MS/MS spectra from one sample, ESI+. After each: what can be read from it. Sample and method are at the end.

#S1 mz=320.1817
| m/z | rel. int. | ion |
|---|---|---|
| 110.0965 | 1 |  |
| 116.0705 | 1 |  |
| 120.0657 | 4 | C4H10NO3+ |
| 128.1071 | 3 |  |
| 132.1021 | 1 |  |
| 162.0763 | 2 |  |
| 173.1287 | 100 | C8H17N2O2+ (loss of C5H9NO4) |
| 174.1321 | 5 |  |
| 201.1236 | 12 | C9H17N2O3+ (loss of C4H9NO3) |
| 215.1394 | 7 | C10H19N2O3+ (loss of C3H7NO3) |
| 217.0823 | 3 |  |
| 233.1500 | 1 |  |
| 275.1391 | 1 |  |
| 302.1714 | 12 | C13H24N3O5+ (loss of H2O) |
| 303.1344 | 1 |  |
| 303.1716 | 2 |  |
Assignment: Ion C13H26N3O6+, likely [M+H]+ of C13H25N3O6; structure open. Estimated probability 1.00. Retention time: 60 s.
Ranked candidates for C13H25N3O6 [M+H]+: Ser-Leu-Thr, CC(C)CC(NC(=O)C(N)CO)C(=O)NC(C(=O)O)C(C)O (0.06); Ser-Ile-Thr, CCC(C)C(NC(=O)C(N)CO)C(=O)NC(C(=O)O)C(C)O (0.04); not listed (0.90)

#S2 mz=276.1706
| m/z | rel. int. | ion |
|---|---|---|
| 112.0758 | 1 |  |
| 113.9638 | 3 |  |
| 115.0756 | 1 |  |
| 116.0706 | 1 |  |
| 118.0863 | 2 |  |
| 120.0808 | 5 | C8H10N+ (loss of C7H12N2O2) |
| 128.1071 | 2 |  |
| 129.1023 | 7 | C6H13N2O+ (loss of C9H9NO) |
| 130.0652 | 2 |  |
| 132.1019 | 1 |  |
| 155.1067 | 1 |  |
| 175.0867 | 6 | C10H11N2O+ (loss of C5H11NO) |
| 193.9301 | 8 |  |
| 203.0816 | 5 | C11H11N2O2+ (loss of C4H11N) |
| 211.9309 | 3 |  |
| 211.9408 | 4 |  |
| 229.1543 | 2 |  |
| 230.1389 | 2 |  |
| 231.1495 | 10 | C14H19N2O+ (loss of CH3NO) |
| 259.1444 | 100 | C15H19N2O2+ (loss of NH3) |
| 260.1479 | 9 |  |
| 276.1709 | 63 | C15H22N3O2+ precursor |
Assignment: Best ion formula, uncertain: C15H22N3O2+. Estimated probability 0.61. Retention time: 62 s.
Ranked candidates for C15H21N3O2 [M+H]+: 3-(4-aminobutyl)-6-benzylpiperazine-2,5-dione, NCCCCC1NC(=O)C(Cc2ccccc2)NC1=O (0.28); not listed (0.72)

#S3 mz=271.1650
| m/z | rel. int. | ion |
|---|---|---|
| 112.0758 | 100 | C6H10NO+ (loss of C7H13NO3) |
| 112.1121 | 3 |  |
| 113.0791 | 3 |  |
| 128.1071 | 1 |  |
| 131.0494 | 1 |  |
| 158.1178 | 5 | C8H16NO2+ (loss of C5H7NO2) |
| 174.1127 | 14 | C8H16NO3+ (loss of C5H7NO) |
| 211.1080 | 4 |  |
| 225.1601 | 13 | C12H21N2O2+ (loss of CH2O2) |
| 228.1710 | 1 |  |
| 229.1185 | 1 |  |
| 253.1550 | 5 | C13H21N2O3+ (loss of H2O) |
| 271.1651 | 62 | C13H23N2O4+ precursor |
Assignment: Ion C13H23N2O4+, likely [M+H]+ of C13H22N2O4; structure open. Estimated probability 0.98. Retention time: 88 s.

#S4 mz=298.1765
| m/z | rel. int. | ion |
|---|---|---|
| 100.0758 | 2 |  |
| 103.0215 | 2 |  |
| 110.0713 | 2 |  |
| 116.0707 | 3 |  |
| 129.1023 | 1 |  |
| 132.0810 | 1 |  |
| 136.0621 | 2 |  |
| 137.0459 | 3 |  |
| 145.0320 | 16 |  |
| 155.1182 | 2 |  |
| 163.0426 | 18 |  |
| 167.0817 | 3 |  |
| 167.1545 | 100 | C10H19N2+ (loss of C4H5NO4) |
| 168.0771 | 2 |  |
| 168.1580 | 5 |  |
| 173.1287 | 2 |  |
| 185.0925 | 1 |  |
| 195.1494 | 88 | C11H19N2O+ (loss of C3H5NO3) |
| 196.1529 | 5 |  |
| 201.1235 | 33 | C9H17N2O3+ (loss of C5H7NO) |
| 202.1268 | 2 |  |
| 211.1443 | 3 |  |
| 223.1445 | 76 | C12H19N2O2+ (loss of C2H5NO2) |
| 224.1479 | 6 |  |
| 251.1395 | 2 |  |
| 275.1184 | 9 |  |
| 280.1653 | 1 |  |
| 298.1765 | 73 | C14H24N3O4+ precursor |
Assignment: Best ion formula, uncertain: C14H24N3O4+. Estimated probability 0.52. Retention time: 92 s.

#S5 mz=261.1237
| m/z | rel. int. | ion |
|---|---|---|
| 107.0492 | 7 | C7H7O+ (loss of C7H10N2O2) |
| 113.0711 | 1 | C5H9N2O+ (loss of C9H8O2) |
| 115.0867 | 1 |  |
| 116.0707 | 1 |  |
| 119.0493 | 1 | C8H7O+ (loss of C6H10N2O2) |
| 120.0658 | 1 |  |
| 120.0809 | 1 |  |
| 132.1022 | 1 |  |
| 136.0758 | 45 | C8H10NO+ (loss of C6H7NO2) |
| 137.0791 | 2 |  |
| 147.0441 | 4 | C9H7O2+ (loss of C5H10N2O) |
| 154.0738 | 2 |  |
| 155.0816 | 9 | C7H11N2O2+ (loss of C7H6O) |
| 175.0867 | 1 |  |
| 188.1071 | 1 | C12H14NO+ (loss of C2H3NO2) |
| 197.1286 | 3 |  |
| 198.1319 | 1 |  |
| 215.1186 | 1 |  |
| 216.1019 | 1 |  |
| 217.1341 | 1 |  |
| 233.1287 | 11 | C13H17N2O2+ (loss of CO) |
| 234.1324 | 1 |  |
| 243.1343 | 1 |  |
| 261.1236 | 100 | C14H17N2O3+ precursor |
Assignment: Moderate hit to cyclo(tyrosyl-prolyl), c1cc(O)ccc1CC1N=C(O)C2CCCN2C1=O; C14H16N2O3 as [M+H]+. The formula is firmer than the structure. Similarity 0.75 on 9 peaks. Retention time: 94 s.

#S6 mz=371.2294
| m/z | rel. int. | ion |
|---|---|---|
| 116.0708 | 9 | C5H10NO2+ |
| 127.0868 | 11 | C6H11N2O+ |
| 129.1024 | 100 | C6H13N2O+ |
| 132.1020 | 6 | C6H14NO2+ |
| 139.0866 | 4 |  |
| 141.1023 | 7 | C7H13N2O+ |
| 155.0816 | 14 | C7H11N2O2+ |
| 167.1545 | 5 | C10H19N2+ |
| 195.1126 | 4 | C10H15N2O2+ (loss of C7H16N2O3) |
| 195.1495 | 6 | C11H19N2O+ (loss of C6H12N2O4) |
| 197.0918 | 3 |  |
| 215.1386 | 3 |  |
| 222.1241 | 29 | C11H16N3O2+ (loss of C6H15NO3) |
| 223.1082 | 7 | C11H15N2O3+ (loss of C6H16N2O2) |
| 223.1445 | 8 | C12H19N2O2+ (loss of C5H12N2O3) |
| 225.1598 | 4 |  |
| 226.1549 | 4 |  |
| 240.1346 | 90 | C11H18N3O3+ (loss of C6H13NO2) |
| 241.1390 | 5 |  |
| 254.1506 | 7 | C12H20N3O3+ (loss of C5H11NO2) |
| 258.1451 | 26 | C11H20N3O4+ (loss of C6H11NO) |
| 270.1813 | 3 |  |
| 335.2075 | 4 |  |
| 352.2231 | 3 |  |
| 353.2185 | 7 | C17H29N4O4+ (loss of H2O) |
| 354.1653 | 3 |  |
| 354.2388 | 5 |  |
| 371.2289 | 53 | C17H31N4O5+ precursor |
Assignment: Ion formula C17H31N4O5+; adduct and structure open. Estimated probability 1.00. Retention time: 96 s.

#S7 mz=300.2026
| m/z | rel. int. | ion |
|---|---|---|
| 116.0707 | 5 |  |
| 129.0660 | 3 |  |
| 130.0653 | 21 |  |
| 133.0860 | 100 | C6H13O3+ (loss of C6H17NO4) |
| 134.0894 | 4 |  |
| 142.0864 | 16 |  |
| 151.0969 | 2 |  |
| 152.0708 | 6 | C8H10NO2+ (loss of C4H20O5) |
| 157.0975 | 3 |  |
| 158.1180 | 3 |  |
| 169.0975 | 3 |  |
| 170.0602 | 9 |  |
| 177.1123 | 29 |  |
| 195.1229 | 8 | C8H19O5+ (loss of C4H11NO2) |
| 197.1287 | 14 |  |
| 204.1232 | 3 |  |
| 211.1078 | 2 |  |
| 225.1236 | 5 |  |
| 229.1551 | 2 |  |
| 239.0817 | 4 |  |
| 239.1491 | 7 | C10H23O6+ (loss of C2H7NO) |
| 242.0926 | 3 |  |
| 255.1702 | 2 |  |
| 271.1653 | 2 |  |
| 272.1975 | 2 |  |
| 283.1759 | 60 | C12H27O7+ (loss of NH3) |
| 284.1033 | 36 |  |
| 284.1788 | 7 |  |
Assignment: Ion formula C12H30NO7+; adduct and structure open. Estimated probability 0.97. Retention time: 97 s.

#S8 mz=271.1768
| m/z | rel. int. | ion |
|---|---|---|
| 112.0758 | 35 | C6H10NO+ (loss of C6H13N3O2) |
| 112.0868 | 5 | C5H10N3+ (loss of C7H13NO3) |
| 112.1121 | 1 |  |
| 113.0792 | 1 |  |
| 115.0865 | 1 |  |
| 128.1070 | 1 |  |
| 130.0865 | 1 |  |
| 140.0820 | 1 |  |
| 158.0926 | 3 | C6H12N3O2+ (loss of C6H11NO) |
| 158.1178 | 2 | C8H16NO2+ (loss of C4H7N3O) |
| 174.1127 | 5 | C8H16NO3+ (loss of C4H7N3) |
| 208.1445 | 1 |  |
| 210.1602 | 1 |  |
| 225.1237 | 1 |  |
| 225.1598 | 4 |  |
| 225.1711 | 3 | C11H21N4O+ (loss of CH2O2) |
| 228.1709 | 11 | C11H22N3O2+ (loss of HNCO) |
| 229.1546 | 1 |  |
| 229.1746 | 1 |  |
| 253.1549 | 1 |  |
| 254.1498 | 4 | C12H20N3O3+ (loss of NH3) |
| 271.1772 | 100 | C12H23N4O3+ precursor |
Assignment: Best ion formula, uncertain: C12H23N4O3+. Estimated probability 0.59. Retention time: 97 s.

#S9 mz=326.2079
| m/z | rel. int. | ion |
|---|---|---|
| 100.0756 | 3 |  |
| 116.0707 | 16 | C5H10NO2+ |
| 118.0862 | 11 | C5H12NO2+ |
| 126.0552 | 5 | C6H8NO2+ |
| 132.0656 | 5 | C5H10NO3+ (loss of C11H18N2O) |
| 153.1388 | 78 | C9H17N2+ (loss of C7H11NO4) |
| 154.1419 | 6 |  |
| 181.0973 | 17 | C9H13N2O2+ (loss of C7H15NO2) |
| 181.1337 | 72 | C10H17N2O+ (loss of C6H11NO3) |
| 182.1369 | 5 |  |
| 183.1493 | 56 | C10H19N2O+ (loss of C6H9NO3) |
| 209.0923 | 15 | C10H13N2O3+ (loss of C6H15NO) |
| 209.1286 | 95 | C11H17N2O2+ (loss of C5H11NO2) |
| 210.1322 | 6 |  |
| 211.1443 | 42 | C11H19N2O2+ (loss of C5H9NO2) |
| 212.1483 | 2 |  |
| 213.1235 | 100 | C10H17N2O3+ (loss of C6H11NO) |
| 214.1273 | 7 |  |
| 229.1550 | 50 | C11H21N2O3+ (loss of C5H7NO) |
| 230.1583 | 4 |  |
| 233.0126 | 2 |  |
| 261.0079 | 9 |  |
| 282.1811 | 4 | C14H24N3O3+ (loss of C2H4O) |
| 285.1025 | 3 |  |
| 303.1129 | 8 |  |
| 308.1602 | 3 |  |
| 309.0107 | 6 |  |
| 326.2076 | 41 | C16H28N3O4+ precursor |
Assignment: Ion C16H28N3O4+, likely [M+H]+ of C16H27N3O4; structure open. Estimated probability 0.99. Retention time: 98 s.

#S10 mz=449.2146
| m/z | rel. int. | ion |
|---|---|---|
| 112.0871 | 4 | C5H10N3+ |
| 116.0707 | 5 | C5H10NO2+ |
| 120.0809 | 3 | C8H10N+ |
| 130.0862 | 2 |  |
| 140.0818 | 3 |  |
| 141.1023 | 11 | C7H13N2O+ |
| 152.0820 | 2 |  |
| 153.0660 | 2 |  |
| 166.0975 | 2 |  |
| 180.0771 | 4 | C8H10N3O2+ |
| 183.1242 | 15 | C8H15N4O+ |
| 189.0871 | 2 |  |
| 199.1079 | 2 |  |
| 223.1191 | 3 | C10H15N4O2+ |
| 240.1457 | 2 |  |
| 241.1299 | 3 | C10H17N4O3+ |
| 249.1236 | 14 | C13H17N2O3+ |
| 258.1564 | 23 | C10H20N5O3+ (loss of C10H9NO3) |
| 284.1359 | 4 | C11H18N5O4+ (loss of C9H11NO2) |
| 302.1460 | 10 | C11H20N5O5+ (loss of C9H9NO) |
| 318.1456 | 3 | C16H20N3O4+ (loss of C4H9N3O2) |
| 342.1925 | 2 |  |
| 346.1767 | 11 | C18H24N3O4+ (loss of C2H5N3O2) |
| 388.1982 | 16 | C19H26N5O4+ (loss of CH3NO2) |
| 405.2249 | 68 | C19H29N6O4+ (loss of CO2) |
| 406.2282 | 7 |  |
| 432.1882 | 5 | C20H26N5O6+ (loss of NH3) |
| 449.2148 | 100 | C20H29N6O6+ precursor |
Assignment: Ion C20H29N6O6+, likely [M+H]+ of C20H28N6O6; structure open. Estimated probability 0.97. Retention time: 102 s.

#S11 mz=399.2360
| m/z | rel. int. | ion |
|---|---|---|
| 110.0713 | 1 |  |
| 112.0757 | 1 |  |
| 116.0707 | 8 | C5H10NO2+ |
| 129.1024 | 3 | C6H13N2O+ |
| 130.0863 | 1 |  |
| 132.1019 | 2 | C6H14NO2+ |
| 136.0757 | 1 |  |
| 147.1131 | 1 |  |
| 181.0971 | 1 |  |
| 195.1129 | 1 |  |
| 208.1082 | 1 |  |
| 209.0922 | 4 | C10H13N2O3+ (loss of C7H18N4O2) |
| 213.1234 | 1 |  |
| 226.1185 | 1 |  |
| 229.1549 | 3 | C11H21N2O3+ (loss of C6H10N4O2) |
| 240.1460 | 2 | C10H18N5O2+ (loss of C7H13NO3) |
| 251.1141 | 6 | C11H15N4O3+ (loss of C6H16N2O2) |
| 256.1295 | 1 |  |
| 268.1408 | 9 | C11H18N5O3+ (loss of C6H13NO2) |
| 269.1253 | 1 |  |
| 286.1513 | 53 | C11H20N5O4+ (loss of C6H11NO) |
| 287.1556 | 3 |  |
| 306.1805 | 2 |  |
| 339.2037 | 1 |  |
| 340.1875 | 1 |  |
| 365.1820 | 1 |  |
| 382.2096 | 3 | C17H28N5O5+ (loss of NH3) |
| 399.2356 | 100 | C17H31N6O5+ precursor |
Assignment: Ion C17H31N6O5+, likely [M+H]+ of C17H30N6O5; structure open. Estimated probability 0.95. Retention time: 104 s.

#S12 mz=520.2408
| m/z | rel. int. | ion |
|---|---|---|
| 116.0706 | 3 |  |
| 120.0809 | 14 | C8H10N+ |
| 129.1023 | 5 | C6H13N2O+ |
| 130.0864 | 4 |  |
| 132.0657 | 33 | C5H10NO3+ |
| 157.0975 | 12 | C7H13N2O2+ |
| 171.0766 | 25 | C7H11N2O3+ |
| 177.1024 | 7 | C10H13N2O+ |
| 185.0923 | 20 | C8H13N2O3+ |
| 224.1032 | 4 |  |
| 229.1546 | 5 | C11H21N2O3+ |
| 242.1138 | 41 | C10H16N3O4+ |
| 244.1084 | 5 | C13H14N3O2+ |
| 279.1344 | 12 | C14H19N2O4+ |
| 290.1501 | 17 | C15H20N3O3+ |
| 318.1453 | 53 | C16H20N3O4+ |
| 319.1483 | 5 |  |
| 343.1771 | 4 |  |
| 357.2499 | 4 |  |
| 359.2073 | 5 |  |
| 361.1875 | 100 | C18H25N4O4+ (loss of C6H9NO4) |
| 362.1910 | 15 |  |
| 389.1824 | 49 | C19H25N4O5+ (loss of C5H9NO3) |
| 390.1863 | 8 |  |
| 449.2040 | 9 | C21H29N4O7+ (loss of C3H5NO) |
| 450.2066 | 4 |  |
| 476.2620 | 4 |  |
| 520.2407 | 12 | C24H34N5O8+ precursor |
Assignment: Ion C24H34N5O8+, likely [M+H]+ of C24H33N5O8; structure open. Estimated probability 0.98. Retention time: 106 s.
Ranked candidates for C24H33N5O8 [M+H]+: CC(N)C(=O)N1CC(O)CC1C(=O)NCC(=O)NC(Cc1ccccc1)C(=O)N1CC(O)CC1C(=O)O (in silico) (0.17); not listed (0.83)

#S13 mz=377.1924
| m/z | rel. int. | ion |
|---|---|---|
| 112.0758 | 53 | C6H10NO+ |
| 116.0707 | 17 | C5H10NO2+ |
| 132.1020 | 14 | C6H14NO2+ |
| 136.0757 | 10 | C8H10NO+ |
| 158.0966 | 19 | C11H12N+ |
| 159.0918 | 12 | C10H11N2+ |
| 168.0657 | 8 | C8H10NO3+ |
| 186.0762 | 10 | C8H12NO4+ (loss of C8H17NO4) |
| 188.0707 | 17 | C11H10NO2+ (loss of C5H19NO6) |
| 202.1074 | 11 | C9H16NO4+ (loss of C7H13NO4) |
| 204.0868 | 55 | C8H14NO5+ (loss of C8H15NO3) |
| 205.0979 | 8 | C11H13N2O2+ (loss of C5H16O6) |
| 210.0764 | 14 |  |
| 215.1393 | 37 | C10H19N2O3+ (loss of C6H10O5) |
| 221.0592 | 13 |  |
| 228.0869 | 30 | C10H14NO5+ (loss of C6H15NO3) |
| 233.1288 | 64 | C13H17N2O2+ (loss of C3H12O6) |
| 234.1322 | 16 |  |
| 245.1287 | 9 | C14H17N2O2+ (loss of C2H12O6) |
| 246.0976 | 19 | C10H16NO6+ (loss of C6H13NO2) |
| 257.1498 | 100 | C12H21N2O4+ (loss of C4H8O4) |
| 258.1539 | 9 |  |
| 261.1237 | 21 | C14H17N2O3+ (loss of C2H12O5) |
| 317.1712 | 20 | C14H25N2O6+ (loss of C2H4O2) |
| 341.1710 | 79 | C16H25N2O6+ (loss of 2 H2O) |
| 342.1748 | 9 |  |
| 359.1810 | 10 | C16H27N2O7+ (loss of H2O) |
| 377.1943 | 11 | C16H29N2O8+ precursor |
Assignment: Best ion formula, uncertain: C16H29N2O8+. Estimated probability 0.65. Retention time: 108 s.

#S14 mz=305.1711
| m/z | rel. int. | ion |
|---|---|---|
| 100.0758 | 33 | C5H10NO+ |
| 102.0551 | 17 | C4H8NO2+ |
| 128.0705 | 2 |  |
| 132.1020 | 3 |  |
| 146.0813 | 100 | C6H12NO3+ (loss of C7H13NO3) |
| 147.0845 | 4 |  |
| 158.1180 | 1 |  |
| 208.0969 | 1 |  |
| 213.1600 | 2 |  |
| 241.1549 | 2 |  |
| 245.0924 | 3 |  |
| 246.0957 | 1 |  |
| 247.0492 | 2 |  |
| 259.1079 | 1 |  |
| 259.1655 | 28 | C12H23N2O4+ (loss of CH2O2) |
| 260.1691 | 3 |  |
| 265.1162 | 3 |  |
| 287.1595 | 3 |  |
| 305.1713 | 11 | C13H25N2O6+ precursor |
Assignment: Ion C13H25N2O6+, likely [M+H]+ of C13H24N2O6; structure open. Estimated probability 1.00. Retention time: 109 s.

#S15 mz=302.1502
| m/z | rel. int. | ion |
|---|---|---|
| 112.0758 | 3 |  |
| 128.0707 | 2 |  |
| 130.0652 | 2 |  |
| 140.0707 | 5 | C7H10NO2+ (loss of C9H10N2O) |
| 144.0810 | 5 | C10H10N+ (loss of C6H10N2O3) |
| 144.1021 | 10 | C7H14NO2+ (loss of C9H6N2O) |
| 145.0610 | 6 | C5H9N2O3+ (loss of C11H11N) |
| 156.0813 | 2 |  |
| 158.0967 | 100 | C11H12N+ (loss of C5H8N2O3) |
| 159.0922 | 3 |  |
| 159.1001 | 8 |  |
| 168.0810 | 7 | C12H10N+ (loss of C4H10N2O3) |
| 170.0602 | 4 | C11H8NO+ (loss of C5H12N2O2) |
| 170.0964 | 11 | C12H12N+ (loss of C4H8N2O3) |
| 184.0759 | 9 | C12H10NO+ (loss of C4H10N2O2) |
| 185.1075 | 12 | C12H13N2+ (loss of C4H7NO3) |
| 187.1231 | 6 | C12H15N2+ (loss of C4H5NO3) |
| 193.0289 | 9 |  |
| 196.0758 | 8 | C13H10NO+ (loss of C3H10N2O2) |
| 211.1075 | 2 |  |
| 212.1118 | 4 |  |
| 213.1024 | 2 |  |
| 257.1864 | 2 |  |
| 259.1078 | 4 |  |
| 273.1236 | 3 |  |
| 285.1237 | 16 | C16H17N2O3+ (loss of NH3) |
| 286.1270 | 2 |  |
| 302.1507 | 6 | C16H20N3O3+ precursor |
Assignment: Ion C16H20N3O3+, likely [M+H]+ of C16H19N3O3; structure open. Estimated probability 0.99. Retention time: 111 s.
Ranked candidates for C16H19N3O3 [M+H]+: CC(NC(=O)C1Cc2c([nH]c3ccccc23)C(C)N1)C(=O)O (in silico) (0.16); not listed (0.84)

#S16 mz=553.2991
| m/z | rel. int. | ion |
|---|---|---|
| 110.0714 | 2 |  |
| 116.0707 | 4 | C5H10NO2+ |
| 127.0867 | 4 |  |
| 129.1022 | 3 |  |
| 155.0817 | 3 |  |
| 171.0765 | 3 |  |
| 171.1132 | 1 |  |
| 173.0924 | 4 |  |
| 197.1285 | 2 |  |
| 211.1079 | 2 |  |
| 229.1186 | 2 |  |
| 229.1554 | 2 |  |
| 251.1385 | 1 |  |
| 268.1295 | 5 | C12H18N3O4+ |
| 268.1660 | 5 | C13H22N3O3+ |
| 286.1401 | 28 | C12H20N3O5+ |
| 287.1435 | 1 |  |
| 325.1511 | 4 |  |
| 381.2141 | 2 |  |
| 383.1931 | 100 | C17H27N4O6+ (loss of C8H14N2O2) |
| 384.1963 | 13 |  |
| 410.2401 | 2 |  |
| 438.2352 | 6 | C20H32N5O6+ (loss of C5H9NO2) |
| 439.2378 | 1 |  |
| 440.2147 | 11 | C19H30N5O7+ (loss of C6H11NO) |
| 441.2183 | 1 |  |
| 517.2399 | 2 |  |
| 553.3006 | 5 | C25H41N6O8+ precursor |
Assignment: Ion C25H41N6O8+, likely [M+H]+ of C25H40N6O8; structure open. Estimated probability 0.98. Retention time: 112 s.

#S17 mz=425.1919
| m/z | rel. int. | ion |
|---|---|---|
| 112.0758 | 58 | C6H10NO+ |
| 116.0707 | 6 | C5H10NO2+ |
| 129.1023 | 5 | C6H13N2O+ |
| 136.0759 | 18 | C8H10NO+ |
| 149.0188 | 6 | C3H5N2O5+ |
| 166.0866 | 7 | C9H12NO2+ |
| 196.0968 | 4 | C10H14NO3+ |
| 213.1236 | 5 | C10H17N2O3+ |
| 214.1075 | 4 | C10H16NO4+ |
| 215.1395 | 6 | C10H19N2O3+ |
| 223.1920 | 4 |  |
| 232.1185 | 8 | C10H18NO5+ (loss of C10H11NO3) |
| 235.0555 | 7 | C7H11N2O7+ (loss of C13H18O) |
| 243.1345 | 6 | C11H19N2O4+ (loss of C9H10O4) |
| 249.1599 | 4 | C14H21N2O2+ (loss of C6H8O6) |
| 259.1441 | 5 | C15H19N2O2+ (loss of C5H10O6) |
| 263.1394 | 49 | C14H19N2O3+ (loss of C6H10O5) |
| 265.1184 | 11 | C13H17N2O4+ (loss of C7H12O4) |
| 287.1390 | 4 | C16H19N2O3+ (loss of C4H10O5) |
| 293.1129 | 5 | C14H17N2O5+ (loss of C6H12O3) |
| 305.1500 | 100 | C16H21N2O4+ (loss of C4H8O4) |
| 306.1536 | 11 |  |
| 328.1399 | 7 | C15H22NO7+ (loss of C5H7NO) |
| 341.1502 | 7 | C19H21N2O4+ (loss of CH8O4) |
| 389.1714 | 80 | C20H25N2O6+ (loss of 2 H2O) |
| 390.1741 | 9 |  |
| 407.1813 | 6 | C20H27N2O7+ (loss of H2O) |
| 425.1921 | 48 | C20H29N2O8+ precursor |
Assignment: Ion C20H29N2O8+, likely [M+H]+ of C20H28N2O8; structure open. Class: Carboxylic acids and derivatives. Estimated probability 0.96. Retention time: 114 s.

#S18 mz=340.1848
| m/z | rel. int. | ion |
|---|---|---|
| 102.0551 | 1 |  |
| 110.0714 | 1 | C5H8N3+ |
| 116.0707 | 1 | C5H10NO2+ |
| 120.0809 | 1 | C8H10N+ |
| 128.0319 | 2 | C3H7NNaO3+ |
| 129.1023 | 1 |  |
| 130.0864 | 1 |  |
| 136.0759 | 1 |  |
| 154.0841 | 4 | C6H13NNaO2+ (loss of C8H14N2O3) |
| 156.0770 | 1 |  |
| 165.1389 | 1 |  |
| 180.0768 | 1 | C8H10N3O2+ (loss of C6H17NaO3) |
| 181.0949 | 2 | C7H14N2NaO2+ (loss of C7H13NO3) |
| 197.0900 | 1 |  |
| 209.0901 | 3 | C8H14N2NaO3+ (loss of C6H13NO2) |
| 209.1286 | 1 |  |
| 222.1241 | 3 | C11H16N3O2+ (loss of C3H11NaO3) |
| 227.1006 | 30 | C8H16N2NaO4+ (loss of C6H11NO) |
| 228.1039 | 2 |  |
| 271.1292 | 1 |  |
| 294.1810 | 1 |  |
| 299.0699 | 1 |  |
| 299.1013 | 4 |  |
| 310.1738 | 2 | C13H25N3NaO4+ (loss of CH2O) |
| 317.0809 | 1 |  |
| 321.1570 | 1 |  |
| 322.1760 | 2 |  |
| 340.1849 | 100 | C14H27N3NaO5+ precursor |
Assignment: Ion C14H27N3NaO5+, likely [M+Na]+ of C14H27N3O5; structure open. Estimated probability 0.96. Retention time: 116 s.

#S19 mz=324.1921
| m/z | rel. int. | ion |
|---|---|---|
| 100.0757 | 1 |  |
| 128.0707 | 10 | C6H10NO2+ (loss of C10H16N2O2) |
| 130.0864 | 2 |  |
| 136.0757 | 1 |  |
| 153.1388 | 80 | C9H17N2+ (loss of C7H9NO4) |
| 154.1421 | 4 |  |
| 181.1337 | 73 | C10H17N2O+ (loss of C6H9NO3) |
| 182.1372 | 4 |  |
| 209.1287 | 100 | C11H17N2O2+ (loss of C5H9NO2) |
| 210.1322 | 8 |  |
| 211.1078 | 2 |  |
| 227.1393 | 9 | C11H19N2O3+ (loss of C5H7NO) |
| 296.2084 | 1 |  |
| 324.1906 | 7 | C16H26N3O4+ precursor |
Assignment: Ion C16H26N3O4+, likely [M+H]+ of C16H25N3O4; structure open. Class: Carboxylic acids and derivatives. Estimated probability 0.98. Retention time: 117 s.

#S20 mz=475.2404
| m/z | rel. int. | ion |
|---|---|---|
| 102.0552 | 11 | C4H8NO2+ |
| 116.0708 | 16 | C5H10NO2+ |
| 129.1024 | 20 | C6H13N2O+ |
| 130.0499 | 11 | C5H8NO3+ |
| 132.1021 | 18 | C6H14NO2+ |
| 158.0969 | 19 | C11H12N+ |
| 197.1287 | 8 | C10H17N2O2+ |
| 201.1235 | 28 | C9H17N2O3+ |
| 215.1031 | 39 | C9H15N2O4+ |
| 215.1393 | 10 | C10H19N2O3+ |
| 217.0822 | 16 | C8H13N2O5+ |
| 229.1187 | 31 | C10H17N2O4+ |
| 231.0616 | 12 | C8H11N2O6+ |
| 243.1341 | 30 | C11H19N2O4+ |
| 245.0772 | 100 | C9H13N2O6+ |
| 247.1293 | 47 | C10H19N2O5+ |
| 261.1452 | 18 | C11H21N2O5+ |
| 298.1402 | 15 | C13H20N3O5+ (loss of C7H15NO4) |
| 312.1560 | 12 | C14H22N3O5+ (loss of C6H13NO4) |
| 316.1512 | 22 | C13H22N3O6+ (loss of C7H13NO3) |
| 326.1341 | 14 | C14H20N3O6+ (loss of C6H15NO3) |
| 344.1456 | 57 | C14H22N3O7+ (loss of C6H13NO2) |
| 358.1618 | 23 | C15H24N3O7+ (loss of C5H11NO2) |
| 362.1566 | 20 | C14H24N3O8+ (loss of C6H11NO) |
| 376.1722 | 49 | C15H26N3O8+ (loss of C5H9NO) |
| 411.2240 | 10 | C19H31N4O6+ (loss of CH2O2 + H2O) |
| 429.2347 | 11 | C19H33N4O7+ (loss of CH2O2) |
| 475.2417 | 28 | C20H35N4O9+ precursor |
Assignment: Ion C20H35N4O9+, likely [M+H]+ of C20H34N4O9; structure open. Estimated probability 0.97. Retention time: 120 s.

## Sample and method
Organism or sample type: Bacillus sp. OK061
Instrument: Q Exactive
Study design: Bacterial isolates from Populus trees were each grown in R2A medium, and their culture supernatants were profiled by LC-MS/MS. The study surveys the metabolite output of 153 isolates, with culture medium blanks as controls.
Run details: material: culture supernatant; extract: methanol-water (1:1); strain: Bacillus sp. OK061; medium: R2A; method: C18 reverse phase, positive mode, Q Exactive
Data set: Populus trees 153 microbial isolates
Keywords: Populus tree, Plant-microbiome
MassIVE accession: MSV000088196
